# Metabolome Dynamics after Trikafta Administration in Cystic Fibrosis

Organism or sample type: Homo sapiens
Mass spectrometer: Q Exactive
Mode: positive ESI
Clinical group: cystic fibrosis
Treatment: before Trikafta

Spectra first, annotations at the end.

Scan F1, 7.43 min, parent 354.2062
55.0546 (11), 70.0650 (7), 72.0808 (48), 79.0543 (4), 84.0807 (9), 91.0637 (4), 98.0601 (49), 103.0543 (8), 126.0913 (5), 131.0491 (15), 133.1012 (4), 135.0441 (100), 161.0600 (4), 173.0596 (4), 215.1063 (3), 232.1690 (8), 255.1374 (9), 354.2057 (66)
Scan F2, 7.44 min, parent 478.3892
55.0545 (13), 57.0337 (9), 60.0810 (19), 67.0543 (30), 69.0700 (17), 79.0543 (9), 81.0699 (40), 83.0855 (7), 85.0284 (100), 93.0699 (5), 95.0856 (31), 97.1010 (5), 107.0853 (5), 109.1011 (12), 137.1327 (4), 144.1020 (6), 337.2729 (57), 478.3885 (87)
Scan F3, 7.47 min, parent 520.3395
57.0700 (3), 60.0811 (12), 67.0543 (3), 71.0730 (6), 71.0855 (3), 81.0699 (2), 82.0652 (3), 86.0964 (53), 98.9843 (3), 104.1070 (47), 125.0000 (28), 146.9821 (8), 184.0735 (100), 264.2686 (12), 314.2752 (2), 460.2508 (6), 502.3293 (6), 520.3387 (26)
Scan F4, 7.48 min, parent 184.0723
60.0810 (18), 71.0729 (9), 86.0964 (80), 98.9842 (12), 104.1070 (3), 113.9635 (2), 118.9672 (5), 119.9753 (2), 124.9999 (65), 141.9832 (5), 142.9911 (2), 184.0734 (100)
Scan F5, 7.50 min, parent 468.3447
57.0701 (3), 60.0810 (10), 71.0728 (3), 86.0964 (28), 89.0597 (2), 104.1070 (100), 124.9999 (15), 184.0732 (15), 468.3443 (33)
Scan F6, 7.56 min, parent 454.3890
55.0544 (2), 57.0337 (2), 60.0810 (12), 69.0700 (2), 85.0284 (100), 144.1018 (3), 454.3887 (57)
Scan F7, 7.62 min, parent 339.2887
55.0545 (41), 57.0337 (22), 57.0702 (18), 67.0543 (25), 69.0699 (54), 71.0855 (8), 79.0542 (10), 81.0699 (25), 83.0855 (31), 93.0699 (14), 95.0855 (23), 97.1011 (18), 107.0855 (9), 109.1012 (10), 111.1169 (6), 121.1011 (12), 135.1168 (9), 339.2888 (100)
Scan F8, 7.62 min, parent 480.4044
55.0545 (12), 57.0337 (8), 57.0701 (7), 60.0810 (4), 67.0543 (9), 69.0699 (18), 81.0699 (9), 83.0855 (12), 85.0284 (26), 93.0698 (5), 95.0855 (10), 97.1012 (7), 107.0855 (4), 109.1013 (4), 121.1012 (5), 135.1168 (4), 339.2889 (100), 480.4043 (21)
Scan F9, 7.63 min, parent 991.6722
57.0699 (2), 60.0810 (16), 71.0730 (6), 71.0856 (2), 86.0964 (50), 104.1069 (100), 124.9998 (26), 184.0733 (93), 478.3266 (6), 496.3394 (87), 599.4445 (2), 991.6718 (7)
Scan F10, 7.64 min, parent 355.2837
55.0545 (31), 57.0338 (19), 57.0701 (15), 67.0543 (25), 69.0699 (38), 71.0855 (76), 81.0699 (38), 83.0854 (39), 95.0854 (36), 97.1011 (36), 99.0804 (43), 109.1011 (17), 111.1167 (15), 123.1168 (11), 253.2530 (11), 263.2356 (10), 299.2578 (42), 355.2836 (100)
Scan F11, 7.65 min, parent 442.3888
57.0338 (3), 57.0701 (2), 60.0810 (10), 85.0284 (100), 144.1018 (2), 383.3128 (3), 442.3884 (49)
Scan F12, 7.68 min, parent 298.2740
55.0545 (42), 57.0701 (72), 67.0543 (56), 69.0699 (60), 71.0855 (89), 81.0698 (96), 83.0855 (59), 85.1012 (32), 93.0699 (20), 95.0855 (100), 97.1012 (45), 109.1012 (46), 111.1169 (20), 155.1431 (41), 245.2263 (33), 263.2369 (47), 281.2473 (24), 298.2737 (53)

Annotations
F1 (354.2062): Assigned ions: 135.0441 C8H7O2+, 98.0601 C5H8NO+, 72.0808 C4H10N+. The ion is C22H28NO3+. Likely class: Benzodioxoles. (p = 1.00)
F2 (478.3892): Assigned ions: 337.2729 C21H37O3+, 85.0284 C4H5O2+. The ion is C29H52NO4+. Likely class: Fatty Acyls. (p = 1.00)
F3 (520.3395): Fragments: 184.0735 C5H15NO4P+, 86.0964 C5H12N+. Likely formula C26H50NO7P ([M+H]+, ion C26H51NO7P+). Likely class: Glycerophospholipids. (p = 0.96)
F4 (184.0723): Best structure, with high confidence: Phosphocholine, C[N+](C)(C)CCOP(=O)([O-])O (C5H15NO4P, [M]+).
Ranked candidates for C5H14NO4P [M]+: Phosphocholine, C[N+](C)(C)CCOP(=O)([O-])O: 0.97 | not listed: 0.03
F5 (468.3447): Fragments: 104.1070 C5H14NO+, 86.0964 C5H12N+. The ion is C23H51NO6P+. Likely class: Glycerophospholipids. May be an in-source fragment. (p = 1.00)
F6 (454.3890): Lipid: CAR 20:1 (C27H51NO4, [M+H]+).
F7 (339.2887): The ion is C21H39O3+. Likely class: Glycerolipids. Possibly an in-source product of F8.
F8 (480.4044): Peaks explained: 339.2889 C21H39O3+, 95.0855 C7H11+, 85.0284 C4H5O2+, 83.0855 C6H11+, 69.0699 C5H9+, 55.0545 C4H7+. Level 4: C29H54NO4+.
F9 (991.6722): The ion is C48H101N2O14P2+. Likely class: Glycerophospholipids.
F10 (355.2837): Peaks explained: 99.0804 C6H11O+, 71.0855 C5H11+. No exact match. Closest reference: MG 16:1 ([M+H-H2O]+ 311.2581), shifted by +44.0262 (+C2H4O). (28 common, 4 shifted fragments) That gives C21H39O4+. The link is tentative.
F11 (442.3888): Fragment formulas: 85.0284 C4H5O2+, 60.0810 C3H10N+. Fragments are those of a acylcarnitine. Mass fits CAR 19:0, C26H51NO4, as [M+H]+.
F12 (298.2740): The ion is C18H36NO2+.
